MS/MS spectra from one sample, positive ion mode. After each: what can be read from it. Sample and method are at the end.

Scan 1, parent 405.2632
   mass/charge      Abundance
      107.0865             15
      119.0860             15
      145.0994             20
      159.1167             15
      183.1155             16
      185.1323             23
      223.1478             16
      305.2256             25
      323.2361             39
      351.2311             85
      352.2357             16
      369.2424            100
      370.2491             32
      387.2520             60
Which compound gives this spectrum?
C24H36O5, [M+H]+: 3a-7,12-diketo-cholanic-acid or an isomer (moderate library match). CC(CCC(=O)O)C1CCC2C3C(=O)CC4CC(O)CCC4(C)C3CC(=O)C12C. It comes off at 3.0 min.
Peak formulas, by exact mass: 159.1167 = C12H15+; 183.1155 = C14H15+; 185.1323 = C14H17+; 305.2256 = C23H29+; 323.2361 = C23H31O+; 369.2424 = C24H33O3+

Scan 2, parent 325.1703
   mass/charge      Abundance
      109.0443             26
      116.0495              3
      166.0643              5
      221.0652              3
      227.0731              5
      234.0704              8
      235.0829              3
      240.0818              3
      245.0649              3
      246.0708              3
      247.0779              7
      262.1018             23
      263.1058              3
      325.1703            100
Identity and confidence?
[M+H]+, C20H21FN2O, CN(C)CCCC1(c2ccc(F)cc2)OCc2cc(C#N)ccc21, Citalopram [level 2]. It comes off at 3.0 min.
Peak formulas, by exact mass: 109.0443 = C7H6F+ fluorobenzyl; 166.0643 = C12H8N+; 227.0731 = C14H10FNO+•; 240.0818 = C15H11FNO+ from *C1(c2ccc(F)cc2)OCc2cc(C#N)ccc21; 247.0779 = C17H10FN+•; 262.1018 = C18H13FN+; 325.1703 = C20H22FN2O+ (precursor)

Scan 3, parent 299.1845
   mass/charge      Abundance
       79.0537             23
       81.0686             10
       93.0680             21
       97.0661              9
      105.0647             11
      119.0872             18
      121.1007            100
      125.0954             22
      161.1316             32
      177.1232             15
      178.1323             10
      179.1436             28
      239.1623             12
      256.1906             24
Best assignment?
The ion is C16H27O5+. It comes off at 3.2 min.
Ranked candidates for C16H26O5 [M+H]+: COC1OC(OC(C)=O)C23OCCC2C(C)CCC3C1C: 0.15; COC1OCC(C)C1CCC(C)C1(C(C)=O)CCC(=O)O1: 0.03; not listed: 0.82
Peak formulas, by exact mass: 79.0537 = C6H7+; 81.0686 = C6H9+; 121.1007 = C9H13+; 125.0954 = C8H13O+; 161.1316 = C12H17+; 239.1623 = C14H23O3+

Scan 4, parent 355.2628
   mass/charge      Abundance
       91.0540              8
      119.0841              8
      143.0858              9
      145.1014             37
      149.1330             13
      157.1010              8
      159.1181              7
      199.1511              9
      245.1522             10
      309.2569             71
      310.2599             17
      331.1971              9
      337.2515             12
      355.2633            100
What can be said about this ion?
The ion is C24H35O2+. Class: Steroids and steroid derivatives. It comes off at 3.6 min.
Peak formulas, by exact mass: 91.0540 = C7H7+; 119.0841 = C9H11+; 143.0858 = C11H11+; 145.1014 = C11H13+; 157.1010 = C12H13+; 245.1522 = C16H21O2+; 309.2569 = C23H33+; 337.2515 = C24H33O+; 355.2633 = C24H35O2+ (precursor)

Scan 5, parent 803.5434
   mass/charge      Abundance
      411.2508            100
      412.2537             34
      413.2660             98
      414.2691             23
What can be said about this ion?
The ion is C48H76NaO8+. Class: Steroids and steroid derivatives. It comes off at 3.6 min.

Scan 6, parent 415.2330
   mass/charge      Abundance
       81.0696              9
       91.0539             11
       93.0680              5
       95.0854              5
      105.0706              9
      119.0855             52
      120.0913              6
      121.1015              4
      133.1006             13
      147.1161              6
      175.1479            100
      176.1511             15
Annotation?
Likely formula C21H34O8 ([M+H]+, ion C21H35O8+). It comes off at 3.7 min.
Ranked candidates for C21H34O8 [M+H]+: CC(=O)OC(C)C=CC1=C(C)CC(OC2OC(CO)C(O)C(O)C2O)CC1(C)C (in silico): 0.11; not listed: 0.89
Peak formulas, by exact mass: 81.0696 = C6H9+; 91.0539 = C7H7+; 95.0854 = C7H11+; 119.0855 = C9H11+; 121.1015 = C9H13+; 133.1006 = C10H13+; 147.1161 = C11H15+; 175.1479 = C13H19+

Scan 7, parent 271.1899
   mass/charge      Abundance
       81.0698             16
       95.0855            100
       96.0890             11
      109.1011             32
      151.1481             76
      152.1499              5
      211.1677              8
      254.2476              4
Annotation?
Likely formula C15H26O4 ([M+H]+, ion C15H27O4+). It comes off at 4.1 min.
Ranked candidates for C15H26O4 [M+H]+: [(Z)-2-acetyloxyundec-5-enyl] acetate, CCCCCC=CCCC(COC(C)=O)OC(C)=O: 0.08; CC(=O)OCCC1C(C)(C)CCCC1(C)OC(C)=O: 0.04; CCCCCC=CCC(CCOC(C)=O)OC(C)=O (in silico): 0.03; not listed: 0.85
Peak formulas, by exact mass: 81.0698 = C6H9+; 95.0855 = C7H11+; 109.1011 = C8H13+; 151.1481 = C11H19+; 211.1677 = C13H23O2+

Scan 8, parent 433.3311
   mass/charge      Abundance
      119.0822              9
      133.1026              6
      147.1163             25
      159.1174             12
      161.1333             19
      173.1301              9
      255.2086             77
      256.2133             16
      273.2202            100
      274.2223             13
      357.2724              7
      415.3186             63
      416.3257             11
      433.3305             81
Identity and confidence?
Likely formula C27H44O4 ([M+H]+, ion C27H45O4+). It comes off at 4.8 min.
Peak formulas, by exact mass: 147.1163 = C11H15+; 255.2086 = C19H27+; 273.2202 = C19H29O+; 415.3186 = C27H43O3+; 416.3257 = C27H44O3+•; 433.3305 = C27H45O4+ (precursor)

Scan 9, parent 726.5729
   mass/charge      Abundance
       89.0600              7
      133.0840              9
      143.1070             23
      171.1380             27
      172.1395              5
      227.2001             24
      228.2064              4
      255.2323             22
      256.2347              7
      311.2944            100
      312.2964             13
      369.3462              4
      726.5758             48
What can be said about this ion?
Likely formula C38H76O11 ([M+NH4]+, ion C38H80NO11+). It comes off at 6.4 min.
Ranked candidates for C38H76O11 [M+NH4]+: CCCCCCCCCCCCCCCCCC(=O)OCCOCCOCCOCCOCCOCCOCCOCCOCCOCC: 0.49; CCCCCCCCCCCCOCCOCCOCCOCCOCCOCCOCCOCCOCCOC(=O)CCCCCCC: 0.10; CCCCCCCCC=CCCCCCCCCOCCOCCOCCOCCOCCOCCOCCOCCOCCOCCO: 0.09; CCCCCCCCCCCC(=O)OCCOCCOCCOCCOCCOCCOCCOCCOCCOCCCCCCCC: 0.03; not listed: 0.29
Peak formulas, by exact mass: 143.1070 = C8H15O2+; 171.1380 = C10H19O2+; 227.2001 = C14H27O2+; 311.2944 = C20H39O2+; 726.5758 = C38H80NO11+ (precursor)

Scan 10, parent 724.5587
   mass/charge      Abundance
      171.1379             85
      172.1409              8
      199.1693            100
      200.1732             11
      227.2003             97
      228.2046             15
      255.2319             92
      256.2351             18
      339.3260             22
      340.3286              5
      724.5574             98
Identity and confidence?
Likely formula C38H74O11 ([M+NH4]+, ion C38H78NO11+). It comes off at 7.0 min.
Ranked candidates for C38H74O11 [M+NH4]+: CCCCCCCCCCCC(=O)OCCOCCOCCOCCOCCOCCOCCOCCOC(=O)CCCCCCCCC: 0.48; CCCCCCCCCCCCCC(=O)OCCOCCOCCOCCOCCOCCOCCOCCOC(=O)CCCCCCC (in silico): 0.06; not listed: 0.46
Peak formulas, by exact mass: 171.1379 = C10H19O2+; 199.1693 = C12H23O2+; 227.2003 = C14H27O2+; 255.2319 = C16H31O2+; 339.3260 = C22H43O2+; 724.5574 = C38H78NO11+ (precursor)

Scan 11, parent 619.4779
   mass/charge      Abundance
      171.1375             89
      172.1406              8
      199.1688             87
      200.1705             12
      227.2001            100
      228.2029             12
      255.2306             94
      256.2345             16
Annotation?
The ion is C34H67O9+. This ion alone may not settle the call. It comes off at 7.3 min.
Peak formulas, by exact mass: 171.1375 = C10H19O2+; 199.1688 = C12H23O2+; 227.2001 = C14H27O2+; 255.2306 = C16H31O2+

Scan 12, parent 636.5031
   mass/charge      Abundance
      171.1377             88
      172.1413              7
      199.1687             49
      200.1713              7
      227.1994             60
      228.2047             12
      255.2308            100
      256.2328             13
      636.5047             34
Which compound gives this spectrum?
Likely formula C34H66O9 ([M+NH4]+, ion C34H70NO9+). It comes off at 7.3 min.
Ranked candidates for C34H66O9 [M+NH4]+: CCCCCCCCCCCCCC(=O)OCCOCCOCCOCCOCCOCCOC(=O)CCCCCCC (in silico): 0.20; CCCCCCCCCCCC(=O)OCCOCCOCCOCCOCCOCCOC(=O)CCCCCCCCC: 0.03; not listed: 0.77
Peak formulas, by exact mass: 171.1377 = C10H19O2+; 199.1687 = C12H23O2+; 227.1994 = C14H27O2+; 255.2308 = C16H31O2+; 636.5047 = C34H70NO9+ (precursor)

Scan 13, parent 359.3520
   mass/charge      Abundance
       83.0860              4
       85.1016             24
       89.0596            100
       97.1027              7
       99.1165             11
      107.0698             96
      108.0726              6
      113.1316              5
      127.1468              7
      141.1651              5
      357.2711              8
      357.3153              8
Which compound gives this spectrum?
Likely formula C22H46O3 ([M+H]+, ion C22H47O3+). It comes off at 7.5 min.
Ranked candidates for C22H46O3 [M+H]+: 2-(2-octadecoxyethoxy)ethanol, CCCCCCCCCCCCCCCCCCOCCOCCO: 0.42; 2-[2-(16-methylheptadecoxy)ethoxy]ethanol, CC(C)CCCCCCCCCCCCCCCOCCOCCO: 0.06; not listed: 0.52
Peak formulas, by exact mass: 83.0860 = C6H11+; 85.1016 = C6H13+; 99.1165 = C7H15+; 107.0698 = C4H11O3+; 113.1316 = C8H17+; 127.1468 = C9H19+

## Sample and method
Organism or sample type: Homo sapiens
Instrument: maXis
Study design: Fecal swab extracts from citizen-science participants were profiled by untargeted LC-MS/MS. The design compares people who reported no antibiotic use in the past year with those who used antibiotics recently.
Extract: 90% ethanol
Material: feces (swab extract)
Method: RP C18 LC-MS/MS positive, maXis qTOF
Study: AMG 500 antibiotics 09222016
Accession: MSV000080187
